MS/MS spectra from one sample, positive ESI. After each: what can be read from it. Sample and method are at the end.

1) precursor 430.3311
m/z 97.059/0.056;112.077/0.046 (C6H10NO+);128.069/0.042;161.132/0.076 (C12H17+);215.119/0.044;217.115/0.044;255.216/0.093;271.214/0.063;273.222/0.065 (C19H29O+);276.095/0.068;283.213/0.049;336.250/0.052;337.159/0.046;346.791/0.052;395.288/0.049;397.283/0.055;412.242/0.066;412.323/1.000 (C27H42NO2+ (loss of H2O));413.329/0.300 (C27H43NO2+•);414.336/0.054;428.282/0.056;430.330/0.339 (C27H44NO3+ (precursor))
Call: Composition C27H44NO3+; not identified further. Eluted at 4.6 min.

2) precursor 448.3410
m/z 80.053/0.041;89.060/0.066;128.072/0.043 (C6H10NO2+);133.088/0.070;144.077/0.046;155.099/0.042;166.091/0.067;177.111/0.053;428.316/0.071;430.332/1.000 (C27H44NO3+ (loss of H2O));431.334/0.339;448.345/0.333 (C27H46NO4+ (precursor))
Call: Composition C27H46NO4+; not identified further. Likely class: Steroids and steroid derivatives. Eluted at 3.8 min.

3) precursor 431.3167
m/z 95.085/0.056;119.084/0.093;133.102/0.045 (C10H13+);145.102/0.077;159.117/0.097 (C12H15+);161.137/0.062;185.134/0.055;187.146/0.053;199.151/0.049;213.165/0.176;217.159/0.062 (C15H21O+);229.156/0.071;254.195/0.044;255.210/0.048 (C19H27+);297.226/0.046;355.254/0.095;367.300/0.084 (C26H39O+ (loss of CH2O2 + H2O));377.282/0.065;395.295/0.390 (C27H39O2+ (loss of 2 H2O));396.299/0.078;413.304/1.000 (C27H41O3+ (loss of H2O));414.309/0.263
Call: Composition C27H43O4+; not identified further. Likely class: Steroids and steroid derivatives. Eluted at 6.1 min.

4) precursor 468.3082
m/z 83.010/0.085;98.982/0.188;104.108/0.353 (C5H14NO+);155.009/0.130;183.888/0.078;184.072/0.526 (C9H12O4+•);197.155/0.083;203.178/0.115;221.225/0.083;287.154/0.080;294.256/0.090;299.260/1.000 (C21H33N+•);301.217/0.085 (C20H29O2+);329.266/0.090;426.135/0.078;435.258/0.103;437.523/0.075;443.162/0.093;445.175/0.088;450.299/0.105 (C22H45NO6P+ (loss of H2O));466.330/0.083;468.305/0.978 (C22H47NO7P+ (precursor))
Call: Fragments are those of a lysophosphatidylcholine. Mass fits LPC 14:0, C22H46NO7P, as [M+H]+. Eluted at 5.4 min.

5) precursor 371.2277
m/z 89.060/0.931 (C4H9O2+);90.064/0.042;133.086/1.000 (C6H13O3+);134.089/0.062;177.112/0.498 (C8H17O4+);178.116/0.050;221.138/0.120 (C10H21O5+);283.176/0.072 (C12H27O7+ (loss of C4H8O2));327.201/0.085 (C14H31O8+ (loss of C2H4O));371.227/0.967 (C16H35O9+ (precursor))
Call: Composition C16H35O9+; not identified further. Likely class: Organooxygen compounds. Eluted at 2.7 min.

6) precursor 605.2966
m/z 180.104/0.120;245.127/0.042;273.158/0.058;301.155/1.000 (C17H21N2O3+);302.158/0.179;305.151/0.086 (C16H21N2O4+);605.294/0.099 (C33H41N4O7+ (precursor))
Call: Ion C33H41N4O7+, likely [M+H]+ of C33H40N4O7; structure open. Eluted at 4.4 min.

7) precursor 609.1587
m/z 133.085/0.123 (C6H13O3+);135.043/0.059 (C8H7O2+);149.028/0.100;163.041/0.196;171.139/0.058;193.051/0.209;199.170/0.185;207.066/1.000 (C11H11O4+);208.068/0.107;237.076/0.402 (C12H13O5+);238.084/0.118 (C12H14O5+•);303.183/0.079;385.095/0.098;399.104/0.251;400.111/0.086;429.118/0.260 (C22H21O9+);430.126/0.120 (C22H22O9+•);569.280/0.059;591.148/0.134 (C31H27O12+ (loss of H2O));592.153/0.061;606.353/0.223;607.298/0.176
Call: Ion C31H29O13+, likely [M+H]+ of C31H28O13; structure open. Eluted at 5.8 min.

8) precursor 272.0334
m/z 92.050/0.126 (C6H6N+);108.045/0.168 (C6H6NO+);156.011/1.000 (C6H6NO2S+);157.015/0.080;272.035/0.079 (C9H10N3O5S+ (precursor))
Call: Ion C9H10N3O5S+; neutral C9H9N3O5S, RDBE 7; structure open. Eluted at 2.8 min.

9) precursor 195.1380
m/z 83.048/0.049 (C5H7O+);93.070/0.083 (C7H9+);122.111/0.054;125.060/0.069 (C7H9O2+ (loss of C5H10));133.104/0.091;135.117/1.000 (C10H15+ (loss of C2H4O2));136.118/0.138;163.069/0.040;177.124/0.135;195.139/0.365 (C12H19O2+ (precursor))
Call: Composition C12H19O2+; not identified further. This ion alone may not settle the call. Eluted at 2.9 min.

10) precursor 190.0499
m/z 84.080/0.060;100.074/0.112;122.965/0.049;126.092/0.074;128.050/0.130 (C9H6N+ (loss of CH2O3));131.962/0.042;132.105/0.042;133.106/0.065;135.037/0.058;143.120/0.135;143.973/0.051;144.109/0.070;146.060/1.000 (C9H8NO+ (loss of CO2));147.065/0.051;148.039/0.077 (C8H6NO2+ (loss of C2H2O));157.021/0.053;167.060/0.049;167.982/0.081
Call: Ion C10H8NO3+, likely [M+H]+ of C10H7NO3; structure open. Eluted at 1.6 min.

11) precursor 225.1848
m/z 79.058/0.195;81.070/0.309 (C6H9+);83.085/0.289 (C6H11+);93.070/0.339 (C7H9+);95.088/0.356;97.100/0.168;97.966/0.114;107.085/0.171 (C8H11+);109.100/0.279 (C8H13+);123.116/0.443 (C9H15+);133.100/0.161;137.094/0.158;165.056/0.356;177.005/0.107;179.179/0.440 (C13H23+ (loss of CH2O2));180.188/0.299;189.164/0.497 (C14H21+ (loss of 2 H2O));192.099/0.114;207.122/0.107;207.174/1.000 (C14H23O+ (loss of H2O));208.178/0.309;225.188/0.238
Call: Composition C14H25O2+; not identified further. Eluted at 5.7 min.

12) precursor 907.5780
m/z 216.065/0.058 (C12H10NO3+);282.282/0.047;313.274/0.426 (C19H37O3+);314.278/0.073;436.282/0.080 (C21H43NO6P+);454.293/1.000 (C21H45NO7P+);455.294/0.249;907.576/0.076 (C42H89N2O14P2+ (precursor))
Call: Composition C42H89N2O14P2+; not identified further. Likely class: Glycerophospholipids. Eluted at 5.9 min.

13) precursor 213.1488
m/z 93.070/0.045 (C7H9+);97.066/0.062 (C6H9O+);133.102/0.049 (C10H13+ (loss of C2H8O3));135.117/1.000 (C10H15+ (loss of C2H6O3));136.122/0.126;139.074/0.063 (C8H11O2+ (loss of C4H10O));149.131/0.067;177.128/0.127 (C12H17O+ (loss of 2 H2O));194.084/0.044;195.139/0.358 (C12H19O2+ (loss of H2O));213.150/0.160 (C12H21O3+ (precursor))
Call: Ion C12H21O3+, likely [M+H]+ of C12H20O3; structure open. Eluted at 2.9 min.
Structure candidates for C12H20O3 [M+H]+, most likely first: 49% cucurbic acid, CCC=CCC1C(O)CCC1CC(=O)O; 4% CCC=CCC1CCC(O)C1CC(=O)O; 3% CCCCCC12OC(=O)CC1CCC2O; 44% something else

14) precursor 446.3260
m/z 128.071/0.044 (C6H10NO2+);428.316/1.000 (C27H42NO3+ (loss of H2O));429.319/0.279;430.331/0.191;446.327/0.284 (C27H44NO4+ (precursor))
Call: Composition C27H44NO4+; not identified further. Likely class: Steroids and steroid derivatives. Eluted at 4.1 min.

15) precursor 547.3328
m/z 87.044/0.054 (C4H7O2+);89.060/0.607 (C4H9O2+);90.064/0.034;131.071/0.046 (C6H11O3+);133.086/0.846 (C6H13O3+);134.089/0.061;175.097/0.049 (C8H15O4+);177.112/0.534 (C8H17O4+);178.115/0.050;221.138/0.189 (C10H21O5+);265.164/0.108 (C12H25O6+);283.175/0.036 (C12H27O7+);309.191/0.071 (C14H29O7+);327.200/0.038 (C14H31O8+);353.217/0.056 (C16H33O8+);397.243/0.034 (C18H37O9+);459.282/0.042 (C20H43O11+ (loss of C4H8O2));503.307/0.056 (C22H47O12+ (loss of C2H4O));547.333/1.000 (C24H51O13+ (precursor))
Call: Composition C24H51O13+; not identified further. Likely class: Organooxygen compounds. Eluted at 3.1 min.

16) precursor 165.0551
m/z 86.062/0.064;95.050/0.123 (C6H7O+ (loss of C3H2O2));103.040/0.095;109.065/0.066 (C7H9O+ (loss of C2O2));119.049/0.163 (C8H7O+ (loss of CH2O2));119.074/0.173;119.977/0.066;121.066/0.078;122.060/0.073;123.045/1.000 (C7H7O2+ (loss of C2H2O));124.087/0.182;136.950/0.050;137.059/0.055;142.967/0.050;142.978/0.078;146.078/0.059;147.043/0.417;147.087/0.083;149.049/0.057;153.034/0.085;163.078/0.062;165.057/0.263
Call: Composition C9H9O3+; not identified further. Eluted at 0.6 min.

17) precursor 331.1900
m/z 97.101/0.070 (C7H13+);129.068/0.077;134.103/0.070;147.118/0.132;176.025/0.073;189.087/0.070;193.118/0.073;201.097/0.073;211.154/0.090;229.120/0.123;241.200/0.088;243.147/0.086;257.184/0.139;258.161/0.081;265.078/0.075;285.185/1.000 (C19H25O2+ (loss of CH2O2));286.191/0.187;287.080/0.088;303.199/0.112;308.207/0.084;329.189/0.126;331.190/0.357 (C20H27O4+ (precursor))
Call: Composition C20H27O4+; not identified further. Eluted at 3.9 min.

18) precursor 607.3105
m/z 166.084/0.089;180.100/0.151;246.129/0.040 (C18H16N+);291.173/0.146 (C19H21N3+•);293.185/0.087;299.137/0.081;301.151/0.148 (C12H21N4O5+);305.152/0.098;333.183/0.058;346.191/0.113 (C22H24N3O+);348.207/0.104 (C22H26N3O+);392.199/0.040;452.208/0.045 (C26H30NO6+);464.214/0.305;465.225/0.221 (C26H31N3O5+•);466.230/0.062;571.290/0.046 (C33H39N4O5+ (loss of 2 H2O));589.238/0.045;589.304/1.000 (C33H41N4O6+ (loss of H2O));590.306/0.322;591.311/0.070;607.307/0.285 (C33H43N4O7+ (precursor))
Call: Ion C33H43N4O7+, likely [M+H]+ of C33H42N4O7; structure open. Eluted at 4.4 min.

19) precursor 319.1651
m/z 114.045/0.095;126.090/0.098;136.078/0.128;148.076/0.800 (C9H10NO+);150.091/0.233 (C9H12NO+);166.086/1.000 (C9H12NO2+);167.090/0.212;168.102/0.207 (C9H14NO2+);176.071/0.153 (C10H10NO2+);178.083/0.146;194.082/0.858 (C10H12NO3+);194.118/0.098 (C11H16NO2+);196.096/0.144 (C10H14NO3+);210.157/0.095;230.136/0.133;273.160/0.363 (C16H21N2O2+ (loss of CH2O2));289.151/0.121;291.170/0.170 (C16H23N2O3+ (loss of CO));300.132/0.098;301.156/0.582 (C17H21N2O3+ (loss of H2O));302.154/0.195;319.166/0.328 (C17H23N2O4+ (precursor))
Call: Ion C17H23N2O4+, likely [M+H]+ of C17H22N2O4; structure open. Eluted at 3.6 min.

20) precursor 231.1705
m/z 86.072/0.052;86.097/1.000 (C5H12N+);87.103/0.053;100.075/0.059 (C5H10NO+);118.086/0.058 (C5H12NO2+);138.135/0.048;157.072/0.041;166.125/0.113;184.135/0.073;185.162/0.048;212.083/0.090;231.170/0.687 (C11H23N2O3+ (precursor))
Call: Ion C11H23N2O3+, likely [M+H]+ of C11H22N2O3; structure open. Likely class: Carboxylic acids and derivatives. Eluted at 2.2 min.
Structure candidates for C11H22N2O3 [M+H]+, most likely first: 10% Leucylvaline, CC(C)CC(N)C(=O)NC(C(=O)O)C(C)C; 9% H-Ile-Val-OH, CCC(C)C(N)C(=O)NC(C(=O)O)C(C)C; 81% something else

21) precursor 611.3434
m/z 180.100/0.030;194.080/0.025;211.126/0.030;231.112/0.027;271.143/0.034;285.161/0.057;301.154/0.073 (C17H21N2O3+);329.148/0.023;343.164/0.098 (C16H25NO7+•);344.173/0.212 (C19H24N2O4+•);345.179/0.050;466.234/0.027 (C26H32N3O5+);467.239/0.071;468.250/0.414 (C26H34N3O5+);469.251/0.133;470.264/0.027 (C26H36N3O5+);591.315/0.042;593.333/0.410 (C33H45N4O6+ (loss of H2O));594.339/0.136;595.346/0.038;609.324/0.127;611.345/1.000 (C33H47N4O7+ (precursor))
Call: Ion C33H47N4O7+, likely [M+H]+ of C33H46N4O7; structure open. Likely class: Tetrapyrroles and derivatives. Eluted at 3.7 min.
Structure candidates for C33H46N4O7 [M+H]+, most likely first: 6% CCC1C(C=C2NC(Cc3[nH]c(CC4NC(=O)C(C(C)O)=C4C)c(C)c3CCC(=O)O)=C(CCC(=O)O)C2C)NC(=O)C1C; 6% CC=C1C(O)NC(Cc2[nH]c(C=c3[nH]c(=C(O)C4NC(=O)C(C)C4CC)c(C)c3CCC(=O)O)c(CCC(=O)O)c2C)C1C; 88% something else

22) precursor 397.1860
m/z 131.087/0.053;149.094/0.064;167.107/0.051 (C10H15O2+);213.164/0.099 (C16H21+);215.181/0.203;216.183/0.047;223.097/0.054 (C12H15O4+);241.158/0.116;259.168/0.349 (C17H23O2+);260.173/0.063;261.184/0.168;269.155/0.053 (C18H21O2+);287.164/0.743 (C18H23O3+);288.168/0.093;305.176/0.176 (C18H25O4+ (loss of C2H4O4));315.156/0.127;333.172/0.519;334.175/0.043;361.164/1.000 (C20H25O6+ (loss of 2 H2O));362.167/0.174;379.175/0.880 (C20H27O7+ (loss of H2O));380.174/0.135
Call: Ion C20H29O8+, likely [M+H]+ of C20H28O8; structure open. Eluted at 3.3 min.

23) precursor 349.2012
m/z 107.086/0.041 (C8H11+);121.102/0.067;155.085/0.041 (C12H11+);161.094/0.044;171.117/0.047 (C13H15+);173.133/0.057 (C13H17+);199.149/0.052 (C15H19+);211.146/0.081;229.197/0.216;239.181/0.223;257.191/0.635;258.195/0.142;267.176/0.045 (C19H23O+ (loss of CH6O4));273.185/0.128 (C18H25O2+ (loss of C2H4O3));285.185/0.971 (C19H25O2+ (loss of CH2O2 + H2O));286.189/0.182;303.196/1.000 (C19H27O3+ (loss of CH2O2));304.199/0.207;331.191/0.462 (C20H27O4+ (loss of H2O));332.195/0.085;347.186/0.070;349.203/0.835 (C20H29O5+ (precursor))
Call: Ion C20H29O5+, likely [M+H]+ of C20H28O5; structure open. Eluted at 3.9 min.
Structure candidates for C20H28O5 [M+H]+, most likely first: 9% Gibberellin A53, C=C1CC23CC1(O)CCC2C1(C)CCCC(C)(C(=O)O)C1C3C(=O)O; 7% C=C1CC23CC1CCC2C1(CO)CCCC(C)(C(=O)O)C1C3C(=O)O; 3% C=C1CC2(C=O)CC1CCC2C1(C)CCCC(C)(C(=O)O)C1C(=O)O; 81% something else

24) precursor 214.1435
m/z 83.086/0.148 (C6H11+);126.092/0.967 (C7H12NO+ (loss of C4H8O2));127.093/0.064;196.133/0.188 (C11H18NO2+ (loss of H2O));214.145/1.000 (C11H20NO3+ (precursor))
Call: Composition C11H20NO3+; not identified further. Eluted at 3.0 min.

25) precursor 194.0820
m/z 83.052/0.107;94.068/0.082;96.042/0.177;101.062/0.177;113.942/0.079;122.086/0.079;133.085/0.070;148.076/1.000 (C9H10NO+ (loss of CH2O2));149.022/0.079;149.074/0.070;151.083/0.110;165.970/0.085;171.013/0.055;175.110/0.064;177.104/0.101;183.081/0.058;194.082/0.308 (C10H12NO3+ (precursor))
Call: Composition C10H12NO3+; not identified further. May be an in-source fragment. Eluted at 0.6 min.

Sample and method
Species: Homo sapiens
Mass spectrometer: maXis impact HD
Study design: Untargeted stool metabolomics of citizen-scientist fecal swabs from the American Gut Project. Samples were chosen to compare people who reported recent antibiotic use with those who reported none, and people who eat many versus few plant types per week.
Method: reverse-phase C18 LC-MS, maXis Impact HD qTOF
Material: stool (fecal swab)
Extract: 90% ethanol-water
Project: American Gut Phase 1 - Metabolomics
Keywords: human, stool, fecal, metabolome
